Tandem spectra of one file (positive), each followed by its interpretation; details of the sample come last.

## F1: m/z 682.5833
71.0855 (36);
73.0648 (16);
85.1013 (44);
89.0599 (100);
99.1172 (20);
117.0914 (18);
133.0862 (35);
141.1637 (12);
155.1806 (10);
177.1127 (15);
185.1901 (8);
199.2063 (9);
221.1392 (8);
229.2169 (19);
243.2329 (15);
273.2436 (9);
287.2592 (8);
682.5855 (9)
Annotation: Ion C37H80NO9+, likely [M+NH4]+ of C37H76O9; structure open. (p = 0.98). Retention time: 2285 s.
Peak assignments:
- 682.5855 precursor
- 287.2592 C17H35O3+
- 273.2436 C16H33O3+
- 243.2329 C15H31O2+
- 229.2169 C14H29O2+
- 199.2063 C13H27O+
- 185.1901 C12H25O+
- 155.1806 C11H23+
- 141.1637 C10H21+
- 117.0914 C6H13O2+
- 99.1172 C7H15+
- 85.1013 C6H13+
- 73.0648 C4H9O+
- 71.0855 C5H11+
Chance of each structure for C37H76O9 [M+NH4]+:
- 0.12 CCCCCCCCCCCOCCOCCOCCOCCOCCOCCOCCOCCOCCCCCCCCCC (in silico)
- 0.88 none of these

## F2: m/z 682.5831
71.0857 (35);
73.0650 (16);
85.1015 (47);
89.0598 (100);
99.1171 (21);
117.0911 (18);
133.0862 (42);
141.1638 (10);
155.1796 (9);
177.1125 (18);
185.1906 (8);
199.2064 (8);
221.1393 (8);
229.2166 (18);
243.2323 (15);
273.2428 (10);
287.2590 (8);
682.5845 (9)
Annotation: Ion C37H80NO9+, likely [M+NH4]+ of C37H76O9; structure open. (p = 0.98). Retention time: 2288 s.
Peak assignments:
- 682.5845 precursor
- 287.2590 C17H35O3+
- 273.2428 C16H33O3+
- 243.2323 C15H31O2+
- 229.2166 C14H29O2+
- 199.2064 C13H27O+
- 185.1906 C12H25O+
- 155.1796 C11H23+
- 141.1638 C10H21+
- 117.0911 C6H13O2+
- 99.1171 C7H15+
- 85.1015 C6H13+
- 73.0650 C4H9O+
- 71.0857 C5H11+
Chance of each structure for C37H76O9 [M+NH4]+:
- 0.12 CCCCCCCCCCCOCCOCCOCCOCCOCCOCCOCCOCCOCCCCCCCCCC (in silico)
- 0.88 none of these

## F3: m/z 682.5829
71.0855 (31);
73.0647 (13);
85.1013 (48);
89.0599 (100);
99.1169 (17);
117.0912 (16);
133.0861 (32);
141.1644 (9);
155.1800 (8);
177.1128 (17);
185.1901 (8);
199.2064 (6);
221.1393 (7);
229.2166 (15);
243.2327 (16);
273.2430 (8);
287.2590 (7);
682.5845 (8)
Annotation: Ion C37H80NO9+, likely [M+NH4]+ of C37H76O9; structure open. Class: Organooxygen compounds. (p = 0.98). Retention time: 2287 s.
Peak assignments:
- 682.5845 precursor
- 287.2590 C17H35O3+
- 273.2430 C16H33O3+
- 243.2327 C15H31O2+
- 229.2166 C14H29O2+
- 199.2064 C13H27O+
- 185.1901 C12H25O+
- 155.1800 C11H23+
- 141.1644 C10H21+
- 117.0912 C6H13O2+
- 99.1169 C7H15+
- 85.1013 C6H13+
- 73.0647 C4H9O+
- 71.0855 C5H11+
Chance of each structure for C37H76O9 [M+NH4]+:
- 0.12 CCCCCCCCCCCOCCOCCOCCOCCOCCOCCOCCOCCOCCCCCCCCCC (in silico)
- 0.88 none of these

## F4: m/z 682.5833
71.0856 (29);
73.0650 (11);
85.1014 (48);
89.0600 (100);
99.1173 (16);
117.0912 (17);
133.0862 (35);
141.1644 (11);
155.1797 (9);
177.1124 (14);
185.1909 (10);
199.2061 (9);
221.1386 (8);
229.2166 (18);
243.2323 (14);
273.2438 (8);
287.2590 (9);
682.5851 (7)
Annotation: Ion C37H80NO9+, likely [M+NH4]+ of C37H76O9; structure open. (p = 0.98). Retention time: 2284 s.
Peak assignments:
- 682.5851 precursor
- 287.2590 C17H35O3+
- 273.2438 C16H33O3+
- 243.2323 C15H31O2+
- 229.2166 C14H29O2+
- 199.2061 C13H27O+
- 185.1909 C12H25O+
- 155.1797 C11H23+
- 141.1644 C10H21+
- 117.0912 C6H13O2+
- 99.1173 C7H15+
- 85.1014 C6H13+
- 73.0650 C4H9O+
- 71.0856 C5H11+
Chance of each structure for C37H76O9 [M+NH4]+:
- 0.12 CCCCCCCCCCCOCCOCCOCCOCCOCCOCCOCCOCCOCCCCCCCCCC (in silico)
- 0.88 none of these

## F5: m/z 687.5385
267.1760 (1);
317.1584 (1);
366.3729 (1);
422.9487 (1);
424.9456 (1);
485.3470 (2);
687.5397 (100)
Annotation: Ion C37H76NaO9+, likely [M+Na]+ of C37H76O9; structure open. Another ion of the same compound would help confirm this. (p = 0.91). Retention time: 2282 s.
Peak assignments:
- 687.5397 precursor
- 485.3470 C25H50NaO7+
- 317.1584 C13H26NaO7+
- 267.1760 C19H23O+

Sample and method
MS platform: maXis
Preparation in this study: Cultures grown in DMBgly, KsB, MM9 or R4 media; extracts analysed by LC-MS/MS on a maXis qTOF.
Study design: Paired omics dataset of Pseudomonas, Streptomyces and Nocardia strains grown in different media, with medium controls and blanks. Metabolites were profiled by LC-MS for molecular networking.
Medium: DMBgly
Run type: medium control
Study: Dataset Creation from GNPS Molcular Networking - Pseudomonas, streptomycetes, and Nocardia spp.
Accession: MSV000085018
